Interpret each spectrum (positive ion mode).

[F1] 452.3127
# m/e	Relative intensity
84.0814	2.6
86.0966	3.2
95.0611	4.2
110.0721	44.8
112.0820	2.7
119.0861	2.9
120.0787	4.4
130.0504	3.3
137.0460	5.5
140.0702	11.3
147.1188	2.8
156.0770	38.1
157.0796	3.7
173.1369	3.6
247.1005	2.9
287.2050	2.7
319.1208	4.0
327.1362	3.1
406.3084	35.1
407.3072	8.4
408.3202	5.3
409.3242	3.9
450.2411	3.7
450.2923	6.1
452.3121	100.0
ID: Ion C24H42N3O5+, likely [M+H]+ of C24H41N3O5; structure open. Likely class: Carboxylic acids and derivatives. Retention 4.6 min.
Ranked candidates for C24H41N3O5 [M+H]+: O=C(O)CCCCCCCCCCCCCCCCC(=O)NC(Cc1cnc[nH]1)C(=O)O (in silico) 0.12 | O=C(CCCCCCCC1OC1CCCCCCCCO)NC(Cc1cnc[nH]1)C(=O)O (in silico) 0.04 | other 0.84
Assigned peaks: 452.3121: C24H42N3O5+ precursor | 406.3084: C23H40N3O3+ | 156.0770: C6H10N3O2+ | 140.0702: C7H10NO2+ | 130.0504: C5H8NO3+ | 119.0861: C9H11+ | 110.0721: C5H8N3+ | 95.0611: C5H7N2+ | 86.0966: C5H12N+ | 84.0814: C5H10N+

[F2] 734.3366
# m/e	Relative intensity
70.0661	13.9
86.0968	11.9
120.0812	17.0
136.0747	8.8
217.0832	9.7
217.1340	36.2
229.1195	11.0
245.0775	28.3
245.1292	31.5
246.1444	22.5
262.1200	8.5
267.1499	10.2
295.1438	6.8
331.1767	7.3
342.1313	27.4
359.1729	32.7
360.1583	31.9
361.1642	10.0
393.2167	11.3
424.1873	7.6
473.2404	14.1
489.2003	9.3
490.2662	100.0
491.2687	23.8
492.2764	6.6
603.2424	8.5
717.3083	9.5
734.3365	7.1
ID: Ion C33H48N7O12+, likely [M+H]+ of C33H47N7O12; structure open. Retention 4.0 min.
Assigned peaks: 734.3365: C33H48N7O12+ precursor | 717.3083: C33H45N6O12+ | 603.2424: C27H35N6O10+ | 489.2003: C23H29N4O8+ | 424.1873: C23H26N3O5+ | 360.1583: C19H18N7O+ | 359.1729: C18H23N4O4+ | 267.1499: C17H19N2O+ | 262.1200: C13H16N3O3+ | 245.1292: C14H17N2O2+ | 245.0775: C9H13N2O6+ | 217.1340: C13H17N2O+ | 120.0812: C8H10N+ | 86.0968: C5H12N+ | 70.0661: C4H8N+

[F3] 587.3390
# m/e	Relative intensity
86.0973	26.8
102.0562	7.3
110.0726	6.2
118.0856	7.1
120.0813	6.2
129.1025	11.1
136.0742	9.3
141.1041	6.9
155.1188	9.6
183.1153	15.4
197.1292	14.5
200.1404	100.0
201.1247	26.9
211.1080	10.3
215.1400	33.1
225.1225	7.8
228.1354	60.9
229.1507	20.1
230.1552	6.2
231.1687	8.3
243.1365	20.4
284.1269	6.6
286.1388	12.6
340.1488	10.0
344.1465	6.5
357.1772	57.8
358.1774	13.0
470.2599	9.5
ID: Ion C26H47N6O9+, likely [M+H]+ of C26H46N6O9; structure open. Likely class: Carboxylic acids and derivatives. Retention 3.8 min.
Assigned peaks: 357.1772: C15H25N4O6+ | 344.1465: C14H22N3O7+ | 243.1365: C12H15N6+ | 228.1354: C10H18N3O3+ | 215.1400: C10H19N2O3+ | 211.1080: C10H15N2O3+ | 201.1247: C9H17N2O3+ | 200.1404: C9H18N3O2+ | 197.1292: C10H17N2O2+ | 155.1188: C8H15N2O+ | 129.1025: C6H13N2O+ | 120.0813: C8H10N+ | 102.0562: C4H8NO2+ | 86.0973: C5H12N+

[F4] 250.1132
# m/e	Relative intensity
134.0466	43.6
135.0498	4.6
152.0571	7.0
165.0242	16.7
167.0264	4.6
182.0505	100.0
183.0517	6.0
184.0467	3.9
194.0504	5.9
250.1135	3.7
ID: Ion C11H16N5S+, likely [M+H]+ of C11H15N5S; structure open. Likely class: Imidazopyrimidines. Retention 4.8 min.
Ranked candidates for C11H15N5S [M+H]+: N-(3-methylbut-2-enyl)-2-methylsulfanyl-7H-purin-6-amine, CSc1nc(NCC=C(C)C)c2[nH]cnc2n1 0.34 | other 0.66
Assigned peaks: 250.1135: C11H16N5S+ precursor | 194.0504: C7H8N5S+ | 182.0505: C6H8N5S+ | 165.0242: C6H5N4S+ | 134.0466: C5H4N5+

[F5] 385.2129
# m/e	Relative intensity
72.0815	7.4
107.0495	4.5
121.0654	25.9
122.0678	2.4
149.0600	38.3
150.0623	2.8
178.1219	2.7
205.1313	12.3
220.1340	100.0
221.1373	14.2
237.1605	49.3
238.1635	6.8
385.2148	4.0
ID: Composition C22H29N2O4+; not identified further. Retention 4.1 min.
Assigned peaks: 385.2148: C22H29N2O4+ precursor | 237.1605: C13H21N2O2+ | 220.1340: C13H18NO2+ | 149.0600: C9H9O2+ | 121.0654: C8H9O+ | 107.0495: C7H7O+ | 72.0815: C4H10N+

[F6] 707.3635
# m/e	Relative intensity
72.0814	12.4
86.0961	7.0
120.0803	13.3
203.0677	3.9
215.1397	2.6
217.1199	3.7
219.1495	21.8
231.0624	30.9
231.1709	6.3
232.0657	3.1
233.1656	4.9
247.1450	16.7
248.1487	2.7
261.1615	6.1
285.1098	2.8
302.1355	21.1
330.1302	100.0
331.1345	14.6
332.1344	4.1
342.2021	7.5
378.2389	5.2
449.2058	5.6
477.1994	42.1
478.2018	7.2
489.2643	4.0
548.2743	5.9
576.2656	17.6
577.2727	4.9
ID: Ion C33H51N6O11+, likely [M+H]+ of C33H50N6O11; structure open. Retention 4.2 min.
Assigned peaks: 548.2743: C26H38N5O8+ | 477.1994: C22H29N4O8+ | 378.2389: C20H32N3O4+ | 330.1302: C13H20N3O7+ | 302.1355: C12H20N3O6+ | 261.1615: C15H21N2O2+ | 247.1450: C14H19N2O2+ | 233.1656: C14H21N2O+ | 231.1709: C11H23N2O3+ | 219.1495: C13H19N2O+ | 120.0803: C8H10N+ | 86.0961: C5H12N+ | 72.0814: C4H10N+

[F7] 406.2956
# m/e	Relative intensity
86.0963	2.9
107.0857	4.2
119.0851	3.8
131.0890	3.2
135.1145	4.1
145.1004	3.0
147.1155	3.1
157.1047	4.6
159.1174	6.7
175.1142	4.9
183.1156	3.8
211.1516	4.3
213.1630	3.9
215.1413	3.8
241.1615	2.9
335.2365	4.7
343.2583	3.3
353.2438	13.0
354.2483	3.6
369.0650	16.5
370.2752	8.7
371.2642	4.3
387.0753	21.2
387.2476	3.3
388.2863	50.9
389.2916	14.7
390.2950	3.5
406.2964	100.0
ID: Composition C24H40NO4+; not identified further. Retention 4.5 min.
Ranked candidates for C24H39NO4 [M+H]+: CC(CCC(=O)O)C1CCC2C3CCC4CC(O)CCC4(C)C3CC(=O)NC12C 0.15 | CC(CCC(=O)O)C1CCC2C3C(O)CC4CC(N)CCC4(C)C3CC(=O)C12C 0.12 | CC(CCC(=O)O)C1CCC2C3C(=NO)CC4CC(O)CCC4(C)C3CCC12C 0.09 | other 0.64
Assigned peaks: 406.2964: C24H40NO4+ precursor | 388.2863: C24H38NO3+ | 370.2752: C24H36NO2+ | 159.1174: C12H15+ | 119.0851: C9H11+ | 107.0857: C8H11+ | 86.0963: C5H12N+

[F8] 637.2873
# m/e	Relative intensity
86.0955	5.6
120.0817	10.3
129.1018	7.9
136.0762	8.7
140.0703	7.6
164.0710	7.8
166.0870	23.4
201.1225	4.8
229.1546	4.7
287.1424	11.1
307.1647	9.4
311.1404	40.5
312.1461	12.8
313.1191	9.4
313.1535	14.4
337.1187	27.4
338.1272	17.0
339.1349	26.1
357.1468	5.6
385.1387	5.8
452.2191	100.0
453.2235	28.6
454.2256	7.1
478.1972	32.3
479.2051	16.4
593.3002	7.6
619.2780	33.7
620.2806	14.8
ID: Ion C33H41N4O9+, likely [M+H]+ of C33H40N4O9; structure open. Retention 3.8 min.
Ranked candidates for C33H40N4O9 [M+H]+: CC1=C(CCC(=O)O)C(=Cc2[nH]c(CC3NC(=O)C(C(O)CO)=C3C)c(C)c2CCC(=O)O)N=C1C=C1NC(=O)C(C)=C1CCO (in silico) 0.06 | Cc1c(C=O)[nH]c(Cc2[nH]c3c(c2C)C(=O)C(C(=O)O)C3c2[nH]c(CC3NC(=O)C(CO)C3C)c(C)c2CCC(=O)O)c1CCO (in silico) 0.04 | other 0.90
Assigned peaks: 619.2780: C33H39N4O8+ | 593.3002: C32H41N4O7+ | 479.2051: C23H31N2O9+ | 478.1972: C26H28N3O6+ | 452.2191: C25H30N3O5+ | 357.1468: C19H21N2O5+ | 339.1349: C19H19N2O4+ | 338.1272: C19H18N2O4+• | 337.1187: C19H17N2O4+ | 313.1535: C15H23NO6+• | 313.1191: C17H17N2O4+ | 311.1404: C18H19N2O3+ | 287.1424: C19H17N3+• | 229.1546: C11H21N2O3+ | 166.0870: C9H12NO2+ | 164.0710: C9H10NO2+ | 140.0703: C7H10NO2+ | 136.0762: C8H10NO+ | 129.1018: C6H13N2O+ | 120.0817: C8H10N+

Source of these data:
Organism or sample type: Mus musculus
Instrument: maXis
Study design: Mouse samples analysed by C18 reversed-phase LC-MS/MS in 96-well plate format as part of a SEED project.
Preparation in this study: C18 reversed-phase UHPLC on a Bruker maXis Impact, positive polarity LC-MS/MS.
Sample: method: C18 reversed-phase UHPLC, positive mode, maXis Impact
Study: SEED - select analysis files
